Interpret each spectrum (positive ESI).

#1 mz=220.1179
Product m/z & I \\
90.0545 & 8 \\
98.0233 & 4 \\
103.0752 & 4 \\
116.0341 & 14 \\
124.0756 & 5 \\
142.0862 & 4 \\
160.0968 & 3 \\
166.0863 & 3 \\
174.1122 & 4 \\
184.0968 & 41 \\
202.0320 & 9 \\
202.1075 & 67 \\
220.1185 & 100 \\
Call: Formula C9H17NO5, ion [M+H]+. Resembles pantothenic acid (C(=O)(O)CCNC(=O)C(O)C(C)(C)CO) but not peak for peak; possibly an isomer. tR 166 s.
Peaks: 90.0545 C3H8NO2+; 98.0233 C4H4NO2+; 103.0752 C5H11O2+; 116.0341 C4H6NO3+; 124.0756 C7H10NO+ (loss of C2H8O4); 142.0862 C7H12NO2+ (loss of C2H6O3); 160.0968 C7H14NO3+ (loss of C2H4O2); 174.1122 C8H16NO3+ (loss of CH2O2); 184.0968 C9H14NO3+ (loss of 2 H2O); 202.1075 C9H16NO4+ (loss of H2O); 220.1185 C9H18NO5+ (precursor)

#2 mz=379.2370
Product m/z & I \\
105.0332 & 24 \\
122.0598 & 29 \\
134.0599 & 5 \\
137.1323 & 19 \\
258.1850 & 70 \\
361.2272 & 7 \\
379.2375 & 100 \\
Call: The ion is C24H31N2O2+. tR 555 s.
Peaks: 105.0332 C7H5O+; 122.0598 C7H8NO+; 134.0599 C8H8NO+; 137.1323 C10H17+; 258.1850 C17H24NO+; 361.2272 C24H29N2O+ (loss of H2O); 379.2375 C24H31N2O2+ (precursor)

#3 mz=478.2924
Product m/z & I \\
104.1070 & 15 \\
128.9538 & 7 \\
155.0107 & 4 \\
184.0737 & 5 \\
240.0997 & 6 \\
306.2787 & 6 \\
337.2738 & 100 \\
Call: Level 3: LPE 18:2 | C23H44NO7P | [M+H]+. tR 1049 s.
Peaks: 155.0107 C3H8O5P+; 240.0997 C8H19NO5P+; 306.2787 C20H36NO+; 337.2738 C21H37O3+

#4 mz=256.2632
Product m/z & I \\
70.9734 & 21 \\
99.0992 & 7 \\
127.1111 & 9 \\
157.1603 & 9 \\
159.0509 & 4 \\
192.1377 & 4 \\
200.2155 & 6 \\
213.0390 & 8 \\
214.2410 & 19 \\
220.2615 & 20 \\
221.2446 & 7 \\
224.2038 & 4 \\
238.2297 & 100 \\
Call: The ion is C16H34NO+. tR 1076 s.
Peaks: 127.1111 C8H15O+

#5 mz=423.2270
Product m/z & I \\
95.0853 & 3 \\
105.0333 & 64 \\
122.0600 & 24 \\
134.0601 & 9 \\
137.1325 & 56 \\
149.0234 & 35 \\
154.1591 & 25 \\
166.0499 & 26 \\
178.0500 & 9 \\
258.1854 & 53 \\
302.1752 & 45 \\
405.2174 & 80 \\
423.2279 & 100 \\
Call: Likely formula C25H30N2O4 ([M+H]+, ion C25H31N2O4+). Likely class: Benzene and substituted derivatives. tR 169 s.
Peaks: 95.0853 C7H11+; 105.0333 C7H5O+; 122.0600 C7H8NO+; 134.0601 C8H8NO+; 137.1325 C10H17+; 149.0234 C8H5O3+; 154.1591 C10H20N+; 166.0499 C8H8NO3+; 178.0500 C9H8NO3+; 258.1854 C17H24NO+; 302.1752 C18H24NO3+; 405.2174 C25H29N2O3+ (loss of H2O); 423.2279 C25H31N2O4+ (precursor)

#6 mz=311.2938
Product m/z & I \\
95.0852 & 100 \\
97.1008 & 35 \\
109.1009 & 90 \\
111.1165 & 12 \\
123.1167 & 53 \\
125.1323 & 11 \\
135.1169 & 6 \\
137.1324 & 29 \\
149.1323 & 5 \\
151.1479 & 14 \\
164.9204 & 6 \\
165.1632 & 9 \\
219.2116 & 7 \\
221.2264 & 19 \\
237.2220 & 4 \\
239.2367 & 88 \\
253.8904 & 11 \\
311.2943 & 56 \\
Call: The ion is C20H39O2+. tR 1933 s.
Peaks: 95.0852 C7H11+; 97.1008 C7H13+; 109.1009 C8H13+; 111.1165 C8H15+; 123.1167 C9H15+; 125.1323 C9H17+; 135.1169 C10H15+; 137.1324 C10H17+; 149.1323 C11H17+; 151.1479 C11H19+; 165.1632 C12H21+; 221.2264 C16H29+ (loss of C4H10O2); 237.2220 C16H29O+ (loss of C4H10O); 239.2367 C16H31O+ (loss of C4H8O); 311.2943 C20H39O2+ (precursor)

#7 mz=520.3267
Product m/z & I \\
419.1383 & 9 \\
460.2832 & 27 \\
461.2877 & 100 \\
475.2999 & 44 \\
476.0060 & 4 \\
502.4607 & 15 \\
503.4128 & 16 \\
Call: Unassigned. tR 1148 s.

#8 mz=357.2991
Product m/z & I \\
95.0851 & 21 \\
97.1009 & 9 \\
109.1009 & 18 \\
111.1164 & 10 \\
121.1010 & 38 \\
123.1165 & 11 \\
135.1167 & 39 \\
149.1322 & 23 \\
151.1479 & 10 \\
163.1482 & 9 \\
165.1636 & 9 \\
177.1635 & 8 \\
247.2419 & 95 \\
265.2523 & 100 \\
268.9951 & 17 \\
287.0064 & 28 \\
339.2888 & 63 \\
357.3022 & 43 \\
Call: Likely formula C21H40O4 ([M+H]+, ion C21H41O4+). Likely class: Glycerolipids. tR 1499 s.
Peaks: 95.0851 C7H11+; 97.1009 C7H13+; 109.1009 C8H13+; 111.1164 C8H15+; 121.1010 C9H13+; 123.1165 C9H15+; 135.1167 C10H15+; 149.1322 C11H17+; 151.1479 C11H19+; 163.1482 C12H19+; 165.1636 C12H21+; 177.1635 C13H21+; 247.2419 C18H31+; 265.2523 C18H33O+ (loss of C3H8O3); 339.2888 C21H39O3+ (loss of H2O); 357.3022 C21H41O4+ (precursor)

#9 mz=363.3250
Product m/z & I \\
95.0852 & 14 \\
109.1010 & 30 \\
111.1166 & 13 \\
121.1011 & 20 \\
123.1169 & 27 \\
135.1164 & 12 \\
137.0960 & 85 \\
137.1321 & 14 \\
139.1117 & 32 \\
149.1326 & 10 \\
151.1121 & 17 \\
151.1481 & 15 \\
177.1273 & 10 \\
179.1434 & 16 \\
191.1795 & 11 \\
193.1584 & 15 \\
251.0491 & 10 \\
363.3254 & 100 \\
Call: Ion formula probably C24H43O2+. tR 1242 s.
Peaks: 95.0852 C7H11+; 109.1010 C8H13+; 111.1166 C8H15+; 121.1011 C9H13+; 123.1169 C9H15+; 135.1164 C10H15+; 137.0960 C9H13O+; 137.1321 C10H17+; 139.1117 C9H15O+; 149.1326 C11H17+; 151.1121 C10H15O+; 151.1481 C11H19+; 177.1273 C12H17O+; 179.1434 C12H19O+; 191.1795 C14H23+; 193.1584 C13H21O+; 363.3254 C24H43O2+ (precursor)

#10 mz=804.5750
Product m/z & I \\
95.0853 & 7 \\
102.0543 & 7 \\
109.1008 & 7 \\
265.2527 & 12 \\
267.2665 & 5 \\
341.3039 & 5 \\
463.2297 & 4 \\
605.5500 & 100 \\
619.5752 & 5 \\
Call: The ion is C43H83NO10P+. Likely class: Glycerophospholipids. tR 759 s.
Peaks: 95.0853 C7H11+; 102.0543 C4H8NO2+; 109.1008 C8H13+; 265.2527 C18H33O+; 341.3039 C21H41O3+; 605.5500 C39H73O4+

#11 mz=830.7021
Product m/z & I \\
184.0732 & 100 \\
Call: Lipid PC O-40:1 (C48H96NO7P, [M+H]+); chains and positions are not fixed. tR 4845 s.
Peaks: 184.0732 C5H15NO4P+

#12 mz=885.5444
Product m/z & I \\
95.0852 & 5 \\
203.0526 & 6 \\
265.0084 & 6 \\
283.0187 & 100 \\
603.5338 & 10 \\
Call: Likely formula C45H83O13P ([M+Na]+, ion C45H83NaO13P+). Likely class: Glycerophospholipids. tR 2950 s.
Peaks: 95.0852 C7H11+; 203.0526 C6H12NaO6+; 265.0084 C6H11NaO8P+; 283.0187 C6H13NaO9P+

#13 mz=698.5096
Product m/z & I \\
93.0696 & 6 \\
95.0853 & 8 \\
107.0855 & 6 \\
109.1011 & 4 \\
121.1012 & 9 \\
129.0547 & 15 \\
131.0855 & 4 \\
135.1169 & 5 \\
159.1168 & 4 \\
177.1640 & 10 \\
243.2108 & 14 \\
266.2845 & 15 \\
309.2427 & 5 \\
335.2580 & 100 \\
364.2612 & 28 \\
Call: The ion is C39H73NO7P+. Likely class: Glycerophospholipids. tR 3267 s.
Peaks: 93.0696 C7H9+; 95.0853 C7H11+; 107.0855 C8H11+; 109.1011 C8H13+; 121.1012 C9H13+; 129.0547 C6H9O3+; 131.0855 C10H11+; 135.1169 C10H15+; 159.1168 C12H15+; 177.1640 C13H21+; 243.2108 C18H27+; 266.2845 C18H36N+; 309.2427 C19H33O3+; 335.2580 C21H35O3+; 364.2612 C18H39NO4P+

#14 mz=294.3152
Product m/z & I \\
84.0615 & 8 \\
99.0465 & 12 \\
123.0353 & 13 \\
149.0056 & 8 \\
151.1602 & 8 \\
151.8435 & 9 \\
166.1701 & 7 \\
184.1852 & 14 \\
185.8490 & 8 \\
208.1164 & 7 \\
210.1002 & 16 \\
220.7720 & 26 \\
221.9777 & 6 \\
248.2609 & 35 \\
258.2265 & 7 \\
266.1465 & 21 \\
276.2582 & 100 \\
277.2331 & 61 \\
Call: Unknown. tR 1587 s.

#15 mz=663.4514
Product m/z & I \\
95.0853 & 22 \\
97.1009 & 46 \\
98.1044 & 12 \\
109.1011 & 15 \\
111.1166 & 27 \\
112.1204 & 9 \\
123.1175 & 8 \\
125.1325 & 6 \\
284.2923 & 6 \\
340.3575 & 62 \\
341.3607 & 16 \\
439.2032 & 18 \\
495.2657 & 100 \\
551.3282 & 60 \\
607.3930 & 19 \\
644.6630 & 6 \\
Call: Likely formula C42H63O4P ([M+H]+, ion C42H64O4P+). tR 4119 s.
Peaks: 95.0853 C7H11+; 97.1009 C7H13+; 109.1011 C8H13+; 111.1166 C8H15+; 123.1175 C9H15+; 125.1325 C9H17+; 439.2032 C26H32O4P+; 495.2657 C30H40O4P+; 551.3282 C34H48O4P+; 607.3930 C38H56O4P+ (loss of C4H8)
Structure candidates for C42H63O4P [M+H]+, most likely first: Tris(2,4-di-tert-butylphenyl)phosphate, CC(C)(C)c1ccc(OP(=O)(Oc2ccc(C(C)(C)C)cc2C(C)(C)C)Oc2ccc(C(C)(C)C)cc2C(C)(C)C)c(C(C)(C)C)c1, p=0.11; none of these, p=0.89

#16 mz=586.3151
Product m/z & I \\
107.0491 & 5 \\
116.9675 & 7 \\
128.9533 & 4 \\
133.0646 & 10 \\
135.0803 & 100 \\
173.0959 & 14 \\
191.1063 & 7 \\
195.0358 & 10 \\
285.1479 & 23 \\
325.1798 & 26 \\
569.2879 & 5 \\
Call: Likely formula C36H40O6 ([M+NH4]+, ion C36H44NO6+). Likely class: Benzene and substituted derivatives. tR 790 s.
Peaks: 107.0491 C7H7O+; 133.0646 C9H9O+; 135.0803 C9H11O+; 173.0959 C12H13O+; 191.1063 C12H15O2+; 285.1479 C18H21O3+; 325.1798 C21H25O3+; 569.2879 C36H41O6+ (loss of NH3)
Structure candidates for C36H40O6 [M+NH4]+, most likely first: CC(C)(c1ccc(O)cc1)c1ccc(OCC(O)COc2ccc(C(C)(C)c3ccc(OCC4CO4)cc3)cc2)cc1, p=0.39; CC1(C)c2ccc(cc2)OCC(O)COc2ccc(cc2)C(C)(C)c2ccc(cc2)OCC(O)COc2ccc1cc2, p=0.32; none of these, p=0.29

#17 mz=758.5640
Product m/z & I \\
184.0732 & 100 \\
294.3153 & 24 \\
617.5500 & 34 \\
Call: Level 4: C42H81NO8P+. tR 3471 s.
Peaks: 184.0732 C5H15NO4P+; 294.3153 C20H40N+; 617.5500 C40H73O4+

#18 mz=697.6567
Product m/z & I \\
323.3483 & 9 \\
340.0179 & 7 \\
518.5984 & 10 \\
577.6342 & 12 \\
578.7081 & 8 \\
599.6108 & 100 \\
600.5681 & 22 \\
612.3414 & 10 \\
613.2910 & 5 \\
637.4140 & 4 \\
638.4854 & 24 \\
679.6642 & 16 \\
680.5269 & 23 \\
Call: The ion is C44H86N2NaO2+. Another ion of the same compound would help confirm this. tR 2257 s.

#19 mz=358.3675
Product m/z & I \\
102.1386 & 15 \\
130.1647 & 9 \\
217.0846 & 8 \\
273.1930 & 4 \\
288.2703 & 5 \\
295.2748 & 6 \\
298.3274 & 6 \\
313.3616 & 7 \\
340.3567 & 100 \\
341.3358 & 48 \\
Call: The ion is C22H48NO2+. tR 1630 s.
Peaks: 340.3567 C22H46NO+ (loss of H2O)
Structure candidates for C22H44O2 [M+NH4]+, most likely first: behenic-acid, CCCCCCCCCCCCCCCCCCCCCC(=O)O, p=0.18; none of these, p=0.82

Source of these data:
Organism or sample type: Homo sapiens
Instrument: LTQ Orbitrap Velos
Time: 0 hours
Method: lipidomics, positive mode
Treatment: mock infection
Material: Calu-3 2B4 cells
Data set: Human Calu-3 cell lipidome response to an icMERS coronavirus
